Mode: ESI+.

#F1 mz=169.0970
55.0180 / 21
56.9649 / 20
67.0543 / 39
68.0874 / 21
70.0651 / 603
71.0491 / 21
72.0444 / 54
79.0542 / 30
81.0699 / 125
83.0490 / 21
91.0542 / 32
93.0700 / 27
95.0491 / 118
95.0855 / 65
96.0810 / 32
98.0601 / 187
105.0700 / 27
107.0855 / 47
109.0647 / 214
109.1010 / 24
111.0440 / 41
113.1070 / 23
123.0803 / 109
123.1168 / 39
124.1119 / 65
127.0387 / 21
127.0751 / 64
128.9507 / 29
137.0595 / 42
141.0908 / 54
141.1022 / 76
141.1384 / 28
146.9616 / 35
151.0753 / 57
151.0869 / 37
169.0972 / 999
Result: Composition C8H13N2O2+; not identified further. It comes off at 49 s.
Fragment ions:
169.0972: C8H13N2O2+ precursor
151.0869: C8H11N2O+
141.1022: C7H13N2O+
127.0751: C7H11O2+
111.0440: C6H7O2+
109.0647: C7H9O+
98.0601: C5H8NO+
96.0810: C6H10N+
95.0855: C7H11+
95.0491: C6H7O+
93.0700: C7H9+
91.0542: C7H7+
81.0699: C6H9+
79.0542: C6H7+
72.0444: C3H6NO+
70.0651: C4H8N+
67.0543: C5H7+

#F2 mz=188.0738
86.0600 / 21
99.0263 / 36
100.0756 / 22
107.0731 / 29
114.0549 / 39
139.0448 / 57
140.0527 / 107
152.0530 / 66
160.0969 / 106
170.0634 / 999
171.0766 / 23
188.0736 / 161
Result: Ion C8H14NO2S+, likely [M+H]+ of C8H13NO2S; structure open. Likely class: Azoles. It comes off at 33 s.
Fragment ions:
188.0736: C8H14NO2S+ precursor
170.0634: C8H12NOS+
152.0530: C8H10NS+
140.0527: C7H10NS+

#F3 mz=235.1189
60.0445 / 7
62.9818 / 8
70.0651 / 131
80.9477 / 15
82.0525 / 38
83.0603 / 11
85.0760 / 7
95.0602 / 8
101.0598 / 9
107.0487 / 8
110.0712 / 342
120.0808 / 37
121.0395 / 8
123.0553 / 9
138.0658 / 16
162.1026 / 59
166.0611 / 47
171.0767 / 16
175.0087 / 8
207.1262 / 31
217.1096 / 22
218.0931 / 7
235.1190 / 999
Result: Composition C11H15N4O2+; not identified further. Likely class: Carboxylic acids and derivatives. It comes off at 21 s.
Fragment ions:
235.1190: C11H15N4O2+ precursor
166.0611: C7H8N3O2+
162.1026: C9H12N3+
138.0658: C6H8N3O+
120.0808: C8H10N+
110.0712: C5H8N3+
70.0651: C4H8N+

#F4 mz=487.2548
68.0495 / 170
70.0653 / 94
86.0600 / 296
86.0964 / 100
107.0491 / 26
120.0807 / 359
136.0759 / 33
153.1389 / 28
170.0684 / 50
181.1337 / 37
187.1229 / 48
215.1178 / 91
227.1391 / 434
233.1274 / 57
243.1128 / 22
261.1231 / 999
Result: Composition C25H35N4O6+; not identified further. Likely class: Carboxylic acids and derivatives. It comes off at 40 s.
Fragment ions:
261.1231: C14H17N2O3+
233.1274: C13H17N2O2+
227.1391: C11H19N2O3+
215.1178: C13H15N2O+
187.1229: C12H15N2+
120.0807: C8H10N+
86.0964: C5H12N+
86.0600: C4H8NO+
70.0653: C4H8N+
68.0495: C4H6N+

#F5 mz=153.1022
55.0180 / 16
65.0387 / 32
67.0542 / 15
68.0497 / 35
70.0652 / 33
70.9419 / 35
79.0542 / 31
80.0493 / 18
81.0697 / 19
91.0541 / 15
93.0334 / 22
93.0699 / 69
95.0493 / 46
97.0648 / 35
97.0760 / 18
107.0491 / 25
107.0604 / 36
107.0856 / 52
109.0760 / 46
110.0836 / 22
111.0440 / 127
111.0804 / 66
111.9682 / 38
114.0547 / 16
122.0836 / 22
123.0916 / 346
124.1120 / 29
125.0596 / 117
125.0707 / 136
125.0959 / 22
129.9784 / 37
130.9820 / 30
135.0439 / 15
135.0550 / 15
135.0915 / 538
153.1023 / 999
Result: Composition C8H13N2O+; not identified further. It comes off at 46 s.
Fragment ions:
153.1023: C8H13N2O+ precursor
135.0915: C8H11N2+
125.0707: C6H9N2O+
123.0916: C7H11N2+
111.0804: C7H11O+
109.0760: C6H9N2+
107.0604: C6H7N2+
107.0491: C7H7O+
97.0648: C6H9O+
95.0493: C6H7O+
93.0699: C7H9+
93.0334: C6H5O+
79.0542: C6H7+
70.0652: C4H8N+
68.0497: C4H6N+
65.0387: C5H5+

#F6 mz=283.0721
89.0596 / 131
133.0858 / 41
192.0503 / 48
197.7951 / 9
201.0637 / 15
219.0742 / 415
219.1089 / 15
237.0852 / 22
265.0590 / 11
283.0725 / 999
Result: Ion C10H16N2NaO4S+, likely [M+Na]+ of C10H16N2O4S; structure open. It comes off at 24 s.
Fragment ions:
283.0725: C10H16N2NaO4S+ precursor
237.0852: C9H14N2NaO4+
219.0742: C9H12N2NaO3+
192.0503: C7H9N2NaO3+•
133.0858: C6H13O3+
89.0596: C4H9O2+

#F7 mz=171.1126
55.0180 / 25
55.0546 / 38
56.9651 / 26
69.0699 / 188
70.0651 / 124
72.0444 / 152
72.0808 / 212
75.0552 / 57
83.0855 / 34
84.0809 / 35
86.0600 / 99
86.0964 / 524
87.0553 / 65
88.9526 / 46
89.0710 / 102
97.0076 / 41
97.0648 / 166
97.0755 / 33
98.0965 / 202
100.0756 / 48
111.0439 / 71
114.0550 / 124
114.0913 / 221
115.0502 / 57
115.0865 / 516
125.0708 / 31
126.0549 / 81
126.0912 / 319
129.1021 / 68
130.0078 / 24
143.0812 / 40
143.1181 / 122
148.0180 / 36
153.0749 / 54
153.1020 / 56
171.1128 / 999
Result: Composition C8H15N2O2+; not identified further. It comes off at 23 s.
Fragment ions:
171.1128: C8H15N2O2+ precursor
153.1020: C8H13N2O+
143.1181: C7H15N2O+
143.0812: C6H11N2O2+
129.1021: C6H13N2O+
126.0912: C7H12NO+
126.0549: C6H8NO2+
125.0708: C6H9N2O+
115.0865: C5H11N2O+
115.0502: C4H7N2O2+
114.0913: C6H12NO+
114.0550: C5H8NO2+
111.0439: C6H7O2+
100.0756: C5H10NO+
98.0965: C6H12N+
97.0755: C5H9N2+
97.0648: C6H9O+
89.0710: C3H9N2O+
87.0553: C3H7N2O+
86.0964: C5H12N+
86.0600: C4H8NO+
84.0809: C5H10N+
83.0855: C6H11+
75.0552: C2H7N2O+
72.0808: C4H10N+
72.0444: C3H6NO+
70.0651: C4H8N+
69.0699: C5H9+
55.0546: C4H7+
55.0180: C3H3O+

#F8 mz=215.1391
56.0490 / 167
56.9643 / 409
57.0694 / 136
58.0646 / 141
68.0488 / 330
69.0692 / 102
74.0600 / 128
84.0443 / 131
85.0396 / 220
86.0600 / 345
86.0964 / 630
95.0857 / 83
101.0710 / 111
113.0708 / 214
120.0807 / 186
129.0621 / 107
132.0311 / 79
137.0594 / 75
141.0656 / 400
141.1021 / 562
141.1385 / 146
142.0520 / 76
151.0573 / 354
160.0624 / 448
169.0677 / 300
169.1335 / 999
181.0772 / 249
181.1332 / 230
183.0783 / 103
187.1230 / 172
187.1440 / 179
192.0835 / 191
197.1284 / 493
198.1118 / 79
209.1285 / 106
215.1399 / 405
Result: Composition C10H19N2O3+; not identified further. It comes off at 33 s.
Structure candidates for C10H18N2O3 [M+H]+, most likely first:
CC(C)CC1NC(=O)C(C(C)O)NC1=O 0.22
3-butan-2-yl-6-(1-hydroxyethyl)piperazine-2,5-dione, CCC(C)C1NC(=O)C(C(C)O)NC1=O (in silico) 0.04
other 0.74
Fragment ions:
215.1399: C10H19N2O3+ precursor
198.1118: C10H16NO3+
197.1284: C10H17N2O2+
187.1440: C9H19N2O2+
169.1335: C9H17N2O+
141.1385: C8H17N2+
141.1021: C7H13N2O+
141.0656: C6H9N2O2+
137.0594: C8H9O2+
120.0807: C8H10N+
113.0708: C5H9N2O+
101.0710: C4H9N2O+
95.0857: C7H11+
86.0964: C5H12N+
86.0600: C4H8NO+
85.0396: C3H5N2O+
84.0443: C4H6NO+
74.0600: C3H8NO+
69.0692: C5H9+
68.0488: C4H6N+
58.0646: C3H8N+
57.0694: C4H9+
56.0490: C3H6N+

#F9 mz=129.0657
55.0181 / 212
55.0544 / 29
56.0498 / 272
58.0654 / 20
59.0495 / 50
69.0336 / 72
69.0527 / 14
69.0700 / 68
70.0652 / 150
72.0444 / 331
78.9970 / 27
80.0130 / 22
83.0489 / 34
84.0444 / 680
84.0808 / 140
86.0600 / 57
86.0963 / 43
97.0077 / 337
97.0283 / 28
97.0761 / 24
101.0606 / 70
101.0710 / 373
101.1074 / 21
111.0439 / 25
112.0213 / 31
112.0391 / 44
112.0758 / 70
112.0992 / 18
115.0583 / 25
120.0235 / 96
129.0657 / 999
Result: Composition C5H9N2O2+; not identified further. It comes off at 22 s.
Fragment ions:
129.0657: C5H9N2O2+ precursor
112.0391: C5H6NO2+
101.0710: C4H9N2O+
86.0600: C4H8NO+
84.0444: C4H6NO+
72.0444: C3H6NO+
70.0652: C4H8N+
69.0336: C4H5O+
59.0495: C3H7O+
56.0498: C3H6N+
55.0544: C4H7+
55.0181: C3H3O+

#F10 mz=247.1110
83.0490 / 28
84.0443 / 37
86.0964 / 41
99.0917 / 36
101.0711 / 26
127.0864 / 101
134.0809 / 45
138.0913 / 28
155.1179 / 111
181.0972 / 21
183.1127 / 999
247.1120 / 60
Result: Ion C10H19N2O3S+, likely [M+H]+ of C10H18N2O3S; structure open. Likely class: Carboxylic acids and derivatives. It comes off at 31 s.
Fragment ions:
247.1120: C10H19N2O3S+ precursor
183.1127: C9H15N2O2+
155.1179: C8H15N2O+
134.0809: C5H12NO3+
127.0864: C6H11N2O+
86.0964: C5H12N+

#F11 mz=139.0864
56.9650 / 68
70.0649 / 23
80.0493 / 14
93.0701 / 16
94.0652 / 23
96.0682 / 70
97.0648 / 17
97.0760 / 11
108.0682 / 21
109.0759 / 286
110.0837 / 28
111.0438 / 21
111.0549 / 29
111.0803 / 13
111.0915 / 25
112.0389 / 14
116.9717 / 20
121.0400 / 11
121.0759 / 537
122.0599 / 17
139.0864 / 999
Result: Ion C7H11N2O+, likely [M+H]+ of C7H10N2O; structure open. It comes off at 32 s.
Structure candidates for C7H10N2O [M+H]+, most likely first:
2-(3-methylpyrazin-2-yl)ethanol, Cc1nccnc1CCO 0.30
2-(6-methylpyrazin-2-yl)ethanol, Cc1cncc(CCO)n1 0.21
2-(5-methylpyrazin-2-yl)ethanol, Cc1cnc(CCO)cn1 0.05
3-(2-methyl-1H-imidazol-5-yl)prop-2-en-1-ol, Cc1ncc(C=CCO)[nH]1 0.03
other 0.41
Fragment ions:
139.0864: C7H11N2O+ precursor
121.0759: C7H9N2+
111.0915: C6H11N2+
111.0549: C5H7N2O+
109.0759: C6H9N2+
94.0652: C6H8N+
70.0649: C4H8N+

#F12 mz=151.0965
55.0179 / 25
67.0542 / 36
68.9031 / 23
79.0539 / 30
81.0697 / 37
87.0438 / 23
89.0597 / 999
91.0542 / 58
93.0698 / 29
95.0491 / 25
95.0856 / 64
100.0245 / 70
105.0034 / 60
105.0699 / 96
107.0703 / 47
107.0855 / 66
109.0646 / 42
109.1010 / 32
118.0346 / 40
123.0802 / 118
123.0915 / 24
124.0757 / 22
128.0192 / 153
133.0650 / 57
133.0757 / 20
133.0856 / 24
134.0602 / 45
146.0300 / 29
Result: Ion C6H15O4+, likely [M+H]+ of C6H14O4; structure open. Likely class: Organooxygen compounds. It comes off at 40 s.
Structure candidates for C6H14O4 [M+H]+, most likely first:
Triethylene glycol, OCCOCCOCCO 0.62
other 0.38
Fragment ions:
107.0703: C4H11O3+
89.0597: C4H9O2+

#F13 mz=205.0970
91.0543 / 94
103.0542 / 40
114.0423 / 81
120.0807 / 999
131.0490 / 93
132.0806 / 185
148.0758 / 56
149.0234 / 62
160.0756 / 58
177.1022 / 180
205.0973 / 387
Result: Composition C11H13N2O2+; not identified further. Likely class: Carboxylic acids and derivatives. It comes off at 44 s.
Fragment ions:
205.0973: C11H13N2O2+ precursor
177.1022: C10H13N2O+
160.0756: C10H10NO+
148.0758: C9H10NO+
132.0806: C9H10N+
131.0490: C9H7O+
120.0807: C8H10N+
103.0542: C8H7+
91.0543: C7H7+

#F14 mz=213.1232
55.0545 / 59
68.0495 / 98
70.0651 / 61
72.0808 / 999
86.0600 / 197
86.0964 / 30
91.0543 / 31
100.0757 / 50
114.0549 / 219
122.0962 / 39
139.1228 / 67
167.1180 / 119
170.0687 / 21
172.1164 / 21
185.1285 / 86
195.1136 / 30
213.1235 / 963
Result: Ion C10H17N2O3+, likely [M+H]+ of C10H16N2O3; structure open. Likely class: Carboxylic acids and derivatives. It comes off at 33 s.
Structure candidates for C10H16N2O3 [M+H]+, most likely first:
CC(C)C1NC(=O)C2CC(O)CN2C1=O 0.24
CC(C)C1NC(=O)C2C(O)CCN2C1=O 0.09
CC(C)C1N=C(O)C2CCC(O)N2C1=O (in silico) 0.05
other 0.62
Fragment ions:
213.1235: C10H17N2O3+ precursor
185.1285: C9H17N2O2+
167.1180: C9H15N2O+
139.1228: C8H15N2+
114.0549: C5H8NO2+
100.0757: C5H10NO+
86.0600: C4H8NO+
72.0808: C4H10N+
70.0651: C4H8N+
68.0495: C4H6N+
55.0545: C4H7+

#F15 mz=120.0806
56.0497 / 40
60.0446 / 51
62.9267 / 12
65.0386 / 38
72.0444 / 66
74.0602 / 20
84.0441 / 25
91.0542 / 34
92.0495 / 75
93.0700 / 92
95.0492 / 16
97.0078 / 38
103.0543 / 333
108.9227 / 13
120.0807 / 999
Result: Composition C8H10N+; not identified further. It comes off at 51 s.
Fragment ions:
120.0807: C8H10N+ precursor
103.0543: C8H7+
93.0700: C7H9+
92.0495: C6H6N+
91.0542: C7H7+
65.0386: C5H5+
56.0497: C3H6N+

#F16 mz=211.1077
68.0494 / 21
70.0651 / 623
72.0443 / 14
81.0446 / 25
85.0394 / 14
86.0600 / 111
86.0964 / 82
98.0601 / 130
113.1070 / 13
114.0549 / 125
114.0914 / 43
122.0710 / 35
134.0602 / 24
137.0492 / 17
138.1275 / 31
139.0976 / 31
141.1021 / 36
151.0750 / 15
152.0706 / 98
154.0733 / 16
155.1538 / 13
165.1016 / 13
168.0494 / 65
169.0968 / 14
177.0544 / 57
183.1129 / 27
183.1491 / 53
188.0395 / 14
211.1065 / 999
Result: Ion C10H15N2O3+, likely [M+H]+ of C10H14N2O3; structure open. Likely class: Carboxylic acids and derivatives. It comes off at 20 s.
Structure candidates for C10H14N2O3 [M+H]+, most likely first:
Cyclic-Pro-hyp, O=C1C2CC(O)CN2C(=O)C2CCCN12 0.35
other 0.65
Fragment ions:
211.1065: C10H15N2O3+ precursor
183.1129: C9H15N2O2+
152.0706: C8H10NO2+
141.1021: C7H13N2O+
114.0914: C6H12NO+
114.0549: C5H8NO2+
98.0601: C5H8NO+
86.0964: C5H12N+
86.0600: C4H8NO+
81.0446: C4H5N2+
70.0651: C4H8N+

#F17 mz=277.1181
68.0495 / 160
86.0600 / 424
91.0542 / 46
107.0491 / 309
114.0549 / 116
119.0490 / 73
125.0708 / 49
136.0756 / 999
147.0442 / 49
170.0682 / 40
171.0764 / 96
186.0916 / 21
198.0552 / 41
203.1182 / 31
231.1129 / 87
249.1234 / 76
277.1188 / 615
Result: Composition C14H17N2O4+; not identified further. Likely class: Carboxylic acids and derivatives. It comes off at 28 s.
Fragment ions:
277.1188: C14H17N2O4+ precursor
249.1234: C13H17N2O3+
231.1129: C13H15N2O2+
198.0552: C12H8NO2+
171.0764: C7H11N2O3+
147.0442: C9H7O2+
136.0756: C8H10NO+
125.0708: C6H9N2O+
119.0490: C8H7O+
114.0549: C5H8NO2+
107.0491: C7H7O+
91.0542: C7H7+
86.0600: C4H8NO+
68.0495: C4H6N+

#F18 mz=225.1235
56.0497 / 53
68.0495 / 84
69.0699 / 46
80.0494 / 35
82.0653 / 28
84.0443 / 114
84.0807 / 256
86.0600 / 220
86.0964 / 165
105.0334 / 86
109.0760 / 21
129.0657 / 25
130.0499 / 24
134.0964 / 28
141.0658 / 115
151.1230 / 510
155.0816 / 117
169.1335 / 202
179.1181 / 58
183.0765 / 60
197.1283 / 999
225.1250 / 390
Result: Ion C11H17N2O3+, likely [M+H]+ of C11H16N2O3; structure open. Likely class: Carboxylic acids and derivatives. It comes off at 48 s.
Structure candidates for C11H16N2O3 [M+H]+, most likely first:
CC(C)C=C1NC(=O)C2CC(O)CN2C1=O (in silico) 0.16
other 0.84
Fragment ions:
225.1250: C11H17N2O3+ precursor
197.1283: C10H17N2O2+
183.0765: C8H11N2O3+
179.1181: C10H15N2O+
169.1335: C9H17N2O+
155.0816: C7H11N2O2+
151.1230: C9H15N2+
141.0658: C6H9N2O2+
105.0334: C7H5O+
86.0964: C5H12N+
86.0600: C4H8NO+
84.0807: C5H10N+
84.0443: C4H6NO+
69.0699: C5H9+
68.0495: C4H6N+
56.0497: C3H6N+

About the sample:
Organism or sample type: Labrenzia alba
Acquired on: Q Exactive Plus
Study design: Extracts of marine coral-associated bacterial isolates grown on different media were profiled by LC-MS/MS for molecular networking. The design is a survey of isolates rather than a controlled comparison.
Preparation in this study: Bacterial cultures extracted with ethyl acetate; Q Exactive Plus, electrospray positive mode.
Material: bacterial culture extract from marine coral isolate
Extract: ethyl acetate
Method: Q Exactive Plus, positive ESI
Project: 18 Bacterial Strains 03092020
